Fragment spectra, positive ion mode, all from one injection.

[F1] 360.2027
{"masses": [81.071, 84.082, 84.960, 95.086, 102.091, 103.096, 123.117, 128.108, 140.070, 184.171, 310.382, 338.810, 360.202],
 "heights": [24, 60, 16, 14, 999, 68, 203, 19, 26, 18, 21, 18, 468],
 "ion": ["", "C5H10N+", "", "", "C5H12NO+", "", "C9H15+", "", "", "", "", "", "C17H30NO7+ (precursor)"]}
What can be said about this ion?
Ion C17H30NO7+, likely [M+H]+ of C17H29NO7; structure open. RT 82 s.
Candidates for C17H29NO7 [M+H]+, with the chance of each: CC1(C)CC(OC(=O)CC(CC(=O)O)C(=O)O)CC(C)(C)N1CCO (in silico) (0.13); none of these (0.87)

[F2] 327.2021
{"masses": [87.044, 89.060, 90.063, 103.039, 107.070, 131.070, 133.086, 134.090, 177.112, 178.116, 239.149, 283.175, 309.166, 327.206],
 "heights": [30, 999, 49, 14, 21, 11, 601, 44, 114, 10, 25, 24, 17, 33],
 "ion": ["", "C4H9O2+ (*CCOCCO)", "", "", "", "", "C6H13O3+ (*CCOCCOCCO)", "", "C8H17O4+ (*CCOCCOCCOCCO)", "", "", "", "", ""]}
What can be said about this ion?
Best structure, with high confidence: heptaethylene glycol, OCCOCCOCCOCCOCCOCCOCCO (C14H30O8, [M+H]+). Likely class: Organooxygen compounds. RT 108 s.
Candidates for C14H30O8 [M+H]+, with the chance of each: heptaethylene glycol, OCCOCCOCCOCCOCCOCCOCCO (0.96); none of these (0.04)

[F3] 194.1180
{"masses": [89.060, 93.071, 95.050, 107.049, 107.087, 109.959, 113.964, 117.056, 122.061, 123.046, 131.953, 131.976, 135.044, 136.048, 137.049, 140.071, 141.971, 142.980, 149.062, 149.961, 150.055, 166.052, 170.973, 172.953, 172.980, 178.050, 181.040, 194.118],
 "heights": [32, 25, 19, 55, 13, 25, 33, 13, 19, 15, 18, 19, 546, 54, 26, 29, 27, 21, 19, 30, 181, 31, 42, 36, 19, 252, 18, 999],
 "ion": ["", "C7H9+", "", "C7H7O+", "", "", "", "", "", "", "", "", "C8H7O2+", "", "", "C7H10NO2+", "", "", "", "", "C8H8NO2+", "", "", "", "", "", "", "C11H16NO2+ (precursor)"]}
Annotation?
The ion is C11H16NO2+. RT 41 s.

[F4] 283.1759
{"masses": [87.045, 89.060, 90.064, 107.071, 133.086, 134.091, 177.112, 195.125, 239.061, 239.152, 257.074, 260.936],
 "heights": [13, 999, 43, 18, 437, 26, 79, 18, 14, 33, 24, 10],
 "ion": ["C4H7O2+", "C4H9O2+ (*CCOCCO)", "", "", "C6H13O3+ (*CCOCCOCCO)", "", "C8H17O4+ (*CCOCCOCCOCCO)", "", "", "", "", ""]}
What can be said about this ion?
[M+H]+ of Hexaethylene glycol (C12H26O7); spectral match. C(COCCOCCOCCO)OCCOCCO No standard was run, so an isomer is possible. Compound class: Organic oxygen compounds > Organooxygen compounds. RT 90 s.

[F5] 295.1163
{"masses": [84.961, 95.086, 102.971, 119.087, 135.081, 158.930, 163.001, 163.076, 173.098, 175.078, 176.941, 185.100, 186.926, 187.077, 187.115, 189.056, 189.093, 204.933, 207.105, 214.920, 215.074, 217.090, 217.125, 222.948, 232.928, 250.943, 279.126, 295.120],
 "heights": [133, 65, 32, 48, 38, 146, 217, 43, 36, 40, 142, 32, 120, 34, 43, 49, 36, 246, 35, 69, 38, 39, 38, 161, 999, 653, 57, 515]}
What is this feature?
No confident match or formula. RT 100 s.

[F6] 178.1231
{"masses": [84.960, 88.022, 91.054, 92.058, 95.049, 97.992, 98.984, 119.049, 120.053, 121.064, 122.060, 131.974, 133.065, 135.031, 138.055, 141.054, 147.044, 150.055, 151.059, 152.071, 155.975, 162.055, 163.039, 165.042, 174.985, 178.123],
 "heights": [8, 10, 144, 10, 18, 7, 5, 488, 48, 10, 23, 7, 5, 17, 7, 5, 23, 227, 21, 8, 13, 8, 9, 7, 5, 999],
 "ion": ["", "", "C7H7+", "", "", "", "", "C8H7O+", "", "", "C7H8NO+", "", "", "", "", "", "", "", "", "", "", "", "", "", "", "C11H16NO+ (precursor)"]}
Identity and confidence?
The ion is C11H16NO+. RT 83 s.

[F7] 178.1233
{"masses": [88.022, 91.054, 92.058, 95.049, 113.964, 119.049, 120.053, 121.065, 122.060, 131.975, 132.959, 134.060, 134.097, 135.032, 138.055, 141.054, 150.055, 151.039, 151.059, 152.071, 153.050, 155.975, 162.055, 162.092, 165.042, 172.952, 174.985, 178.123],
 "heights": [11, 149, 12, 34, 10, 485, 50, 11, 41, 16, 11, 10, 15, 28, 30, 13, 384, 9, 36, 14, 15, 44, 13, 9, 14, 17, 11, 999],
 "ion": ["", "C7H7+", "", "C6H7O+", "", "C8H7O+", "", "", "C7H8NO+", "", "", "", "", "", "", "", "", "", "", "", "", "", "", "", "", "", "", "C11H16NO+ (precursor)"]}
Best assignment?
The ion is C11H16NO+. RT 31 s.

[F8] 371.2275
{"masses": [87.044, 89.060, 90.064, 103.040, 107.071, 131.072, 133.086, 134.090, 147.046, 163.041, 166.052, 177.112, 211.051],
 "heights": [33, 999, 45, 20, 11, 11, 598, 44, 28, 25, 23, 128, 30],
 "ion": ["", "C4H9O2+ (*CCOCCO)", "", "", "", "", "C6H13O3+ (*CCOCCOCCO)", "", "", "", "", "C8H17O4+ (*CCOCCOCCOCCO)", ""]}
Annotation?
Best structure, with high confidence: Octaethylene glycol, OCCOCCOCCOCCOCCOCCOCCOCCO (C16H34O9, [M+H]+). RT 118 s.
Candidates for C16H34O9 [M+H]+, with the chance of each: Octaethylene glycol, OCCOCCOCCOCCOCCOCCOCCOCCO (0.92); none of these (0.08)

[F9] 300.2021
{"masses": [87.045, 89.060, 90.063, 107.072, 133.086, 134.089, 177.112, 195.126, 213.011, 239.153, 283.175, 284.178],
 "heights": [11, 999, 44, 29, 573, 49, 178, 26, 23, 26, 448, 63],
 "ion": ["", "C4H9O2+ (*CCOCCO)", "", "", "C6H13O3+ (*CCOCCOCCO)", "", "", "", "", "", "C12H27O7+", ""]}
Annotation?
Best structure, with high confidence: Hexaethylene glycol, OCCOCCOCCOCCOCCOCCO (C12H26O7, [M+NH4]+). Likely class: Organooxygen compounds. RT 89 s.
Candidates for C12H26O7 [M+NH4]+, with the chance of each: Hexaethylene glycol, OCCOCCOCCOCCOCCOCCO (0.94); none of these (0.06)

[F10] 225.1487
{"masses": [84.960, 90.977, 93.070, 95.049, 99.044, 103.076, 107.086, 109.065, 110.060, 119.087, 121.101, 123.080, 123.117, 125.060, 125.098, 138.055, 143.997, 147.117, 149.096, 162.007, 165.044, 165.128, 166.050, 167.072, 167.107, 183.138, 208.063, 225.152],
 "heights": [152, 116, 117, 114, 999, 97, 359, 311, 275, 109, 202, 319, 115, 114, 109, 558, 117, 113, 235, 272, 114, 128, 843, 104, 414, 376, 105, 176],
 "ion": ["", "", "C7H9+", "C6H7O+", "C5H7O2+", "C5H11O2+", "C8H11+", "C7H9O+", "", "", "C9H13+", "C8H11O+", "C9H15+", "C7H9O2+", "", "", "", "C11H15+", "C10H13O+", "", "", "C11H17O+", "", "", "C10H15O2+", "C11H19O2+", "", ""]}
What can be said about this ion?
The ion is C13H21O3+. RT 114 s.

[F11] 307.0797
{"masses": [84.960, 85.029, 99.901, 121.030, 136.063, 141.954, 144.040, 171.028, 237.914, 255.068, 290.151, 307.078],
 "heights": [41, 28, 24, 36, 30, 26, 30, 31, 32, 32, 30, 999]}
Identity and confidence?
Unknown. RT 35 s.

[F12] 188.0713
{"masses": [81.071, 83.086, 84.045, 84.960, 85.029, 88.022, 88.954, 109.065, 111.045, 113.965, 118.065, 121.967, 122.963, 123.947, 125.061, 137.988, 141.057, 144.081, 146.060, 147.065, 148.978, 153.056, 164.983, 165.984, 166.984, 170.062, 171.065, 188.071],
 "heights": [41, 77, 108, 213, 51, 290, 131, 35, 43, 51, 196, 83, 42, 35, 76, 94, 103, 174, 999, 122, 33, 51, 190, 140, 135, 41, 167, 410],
 "ion": ["", "", "C4H6NO+", "", "C4H5O2+", "", "", "", "C6H7O2+", "", "C8H8N+", "", "", "", "", "", "C10H7N+•", "C10H10N+", "C9H8NO+", "", "", "", "", "", "", "", "", "C11H10NO2+ (precursor)"]}
Annotation?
The ion is C11H10NO2+. RT 64 s.

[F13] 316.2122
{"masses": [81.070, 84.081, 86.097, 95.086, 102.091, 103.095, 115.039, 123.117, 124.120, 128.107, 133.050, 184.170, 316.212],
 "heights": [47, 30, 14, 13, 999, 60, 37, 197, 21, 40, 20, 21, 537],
 "ion": ["C6H9+", "", "", "", "C5H12NO+", "", "", "C9H15+", "", "C7H14NO+", "", "", "C16H30NO5+ (precursor)"]}
What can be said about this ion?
Ion C16H30NO5+, likely [M+H]+ of C16H29NO5; structure open. RT 107 s.
Candidates for C16H29NO5 [M+H]+, with the chance of each: COC(=O)CCC(=O)OCCN1C(C)(C)CC(O)CC1(C)C (0.11); CC1(C)CC(OC(=O)CCCC(=O)O)CC(C)(C)N1CCO (in silico) (0.03); COC(=O)CCC(=O)OC1CC(C)(C)N(CCO)C(C)(C)C1 (in silico) (0.03); none of these (0.83)

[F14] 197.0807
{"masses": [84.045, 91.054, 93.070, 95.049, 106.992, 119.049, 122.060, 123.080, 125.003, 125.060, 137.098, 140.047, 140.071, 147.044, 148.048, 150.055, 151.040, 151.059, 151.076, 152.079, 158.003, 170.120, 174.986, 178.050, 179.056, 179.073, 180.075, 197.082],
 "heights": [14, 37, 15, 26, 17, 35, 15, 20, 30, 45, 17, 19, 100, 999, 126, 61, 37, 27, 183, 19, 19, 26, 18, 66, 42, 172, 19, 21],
 "ion": ["", "", "", "", "", "", "", "", "", "C7H9O2+", "", "", "", "C9H7O2+", "", "", "", "", "C9H11O2+", "", "", "", "", "", "", "", "", "C10H13O4+ (precursor)"]}
Which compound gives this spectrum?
Ion C10H13O4+, likely [M+H]+ of C10H12O4; structure open. RT 118 s.

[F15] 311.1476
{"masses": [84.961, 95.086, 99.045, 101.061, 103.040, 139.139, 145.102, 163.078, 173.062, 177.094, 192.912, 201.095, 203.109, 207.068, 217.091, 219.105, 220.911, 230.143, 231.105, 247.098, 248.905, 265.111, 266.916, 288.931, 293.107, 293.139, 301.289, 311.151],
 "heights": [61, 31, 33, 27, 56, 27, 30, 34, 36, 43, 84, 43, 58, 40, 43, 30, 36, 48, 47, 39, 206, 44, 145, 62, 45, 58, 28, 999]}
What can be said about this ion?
No annotation. RT 102 s.

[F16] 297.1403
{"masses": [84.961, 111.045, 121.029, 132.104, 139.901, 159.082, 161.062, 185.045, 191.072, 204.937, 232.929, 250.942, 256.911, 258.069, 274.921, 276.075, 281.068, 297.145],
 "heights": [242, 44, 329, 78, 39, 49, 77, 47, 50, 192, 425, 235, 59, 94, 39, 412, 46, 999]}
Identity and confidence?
Unknown. RT 34 s.

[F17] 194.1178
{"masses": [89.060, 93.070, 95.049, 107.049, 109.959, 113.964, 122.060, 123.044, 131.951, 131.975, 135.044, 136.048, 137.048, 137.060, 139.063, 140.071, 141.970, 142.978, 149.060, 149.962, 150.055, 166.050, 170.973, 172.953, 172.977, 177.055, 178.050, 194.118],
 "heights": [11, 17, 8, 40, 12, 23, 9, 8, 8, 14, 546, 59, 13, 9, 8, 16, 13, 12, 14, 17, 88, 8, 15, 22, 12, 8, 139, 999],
 "ion": ["", "", "", "C7H7O+", "", "", "", "", "", "", "C8H7O2+", "", "", "", "", "", "", "", "", "", "C8H8NO2+", "", "", "", "", "", "", "C11H16NO2+ (precursor)"]}
What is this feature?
The ion is C11H16NO2+. RT 79 s.

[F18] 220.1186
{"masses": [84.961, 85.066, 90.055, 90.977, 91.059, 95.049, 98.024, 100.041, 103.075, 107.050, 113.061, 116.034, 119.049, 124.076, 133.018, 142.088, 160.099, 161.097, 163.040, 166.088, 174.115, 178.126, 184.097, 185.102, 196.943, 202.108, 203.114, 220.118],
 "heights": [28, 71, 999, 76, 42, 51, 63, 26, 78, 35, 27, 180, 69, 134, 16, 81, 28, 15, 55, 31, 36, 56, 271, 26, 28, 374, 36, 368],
 "ion": ["", "C5H9O+", "C3H8NO2+", "", "", "C6H7O+", "C4H4NO2+", "", "C5H11O2+ (*C(O)C(C)(C)CO)", "", "", "C4H6NO3+ (*C(=O)NCCC(=O)O)", "", "C7H10NO+", "", "", "", "", "", "", "", "", "C9H14NO3+", "", "", "C9H16NO4+", "", "C9H18NO5+ (precursor)"]}
Annotation?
C9H17NO5, seen as [M+H]+. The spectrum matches pantothenic acid, CC(C)(CO)C(O)C(=O)NCCC(=O)O (MSI level 2). Compound class: Organic oxygen compounds / Organooxygen compounds. RT 33 s.

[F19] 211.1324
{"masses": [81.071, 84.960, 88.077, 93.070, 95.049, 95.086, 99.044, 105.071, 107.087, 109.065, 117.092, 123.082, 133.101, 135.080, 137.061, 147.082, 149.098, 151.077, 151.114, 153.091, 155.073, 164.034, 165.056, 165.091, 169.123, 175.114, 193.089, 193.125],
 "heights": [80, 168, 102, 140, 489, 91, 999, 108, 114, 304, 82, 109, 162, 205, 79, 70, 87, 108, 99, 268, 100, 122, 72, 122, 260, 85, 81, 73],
 "ion": ["C6H9+", "", "", "C7H9+", "C6H7O+", "C7H11+", "C5H7O2+", "", "", "C7H9O+", "", "", "C10H13+", "C9H11O+", "", "", "", "", "", "C9H13O2+", "", "", "", "C10H13O2+", "C10H17O2+", "", "", ""]}
Annotation?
The ion is C12H19O3+. RT 103 s.

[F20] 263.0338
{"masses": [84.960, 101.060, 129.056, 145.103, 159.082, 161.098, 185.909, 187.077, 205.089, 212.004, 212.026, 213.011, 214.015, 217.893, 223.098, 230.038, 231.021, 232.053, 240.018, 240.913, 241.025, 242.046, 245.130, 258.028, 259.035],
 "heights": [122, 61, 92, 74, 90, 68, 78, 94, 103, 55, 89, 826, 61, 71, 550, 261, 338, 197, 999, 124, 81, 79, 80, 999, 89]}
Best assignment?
Unassigned. RT 88 s.

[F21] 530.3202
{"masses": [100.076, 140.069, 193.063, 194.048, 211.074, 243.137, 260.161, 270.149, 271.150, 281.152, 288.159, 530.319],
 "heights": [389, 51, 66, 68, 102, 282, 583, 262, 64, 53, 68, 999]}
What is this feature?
Unassigned. RT 74 s.

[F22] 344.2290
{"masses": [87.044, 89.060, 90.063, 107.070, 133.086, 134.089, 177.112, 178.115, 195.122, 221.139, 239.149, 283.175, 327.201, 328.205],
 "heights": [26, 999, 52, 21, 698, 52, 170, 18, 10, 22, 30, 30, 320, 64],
 "ion": ["", "C4H9O2+ (*CCOCCO)", "", "", "C6H13O3+ (*CCOCCOCCO)", "", "C8H17O4+ (*CCOCCOCCOCCO)", "", "", "", "", "", "C14H31O8+", ""]}
What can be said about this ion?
Best structure, with high confidence: heptaethylene glycol, OCCOCCOCCOCCOCCOCCOCCO (C14H30O8, [M+NH4]+). Likely class: Organooxygen compounds. RT 106 s.
Candidates for C14H30O8 [M+NH4]+, with the chance of each: heptaethylene glycol, OCCOCCOCCOCCOCCOCCOCCO (0.96); none of these (0.04)

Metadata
Sample origin: Zea mays with Bacillus subtilis
MS platform: Q-Exactive
Preparation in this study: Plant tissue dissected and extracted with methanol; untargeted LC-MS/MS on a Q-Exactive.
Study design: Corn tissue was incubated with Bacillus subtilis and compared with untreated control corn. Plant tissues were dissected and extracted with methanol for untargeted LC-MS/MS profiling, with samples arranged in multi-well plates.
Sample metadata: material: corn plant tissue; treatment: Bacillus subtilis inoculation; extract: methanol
Dataset: Corn-Bacillus Interaction V
Repository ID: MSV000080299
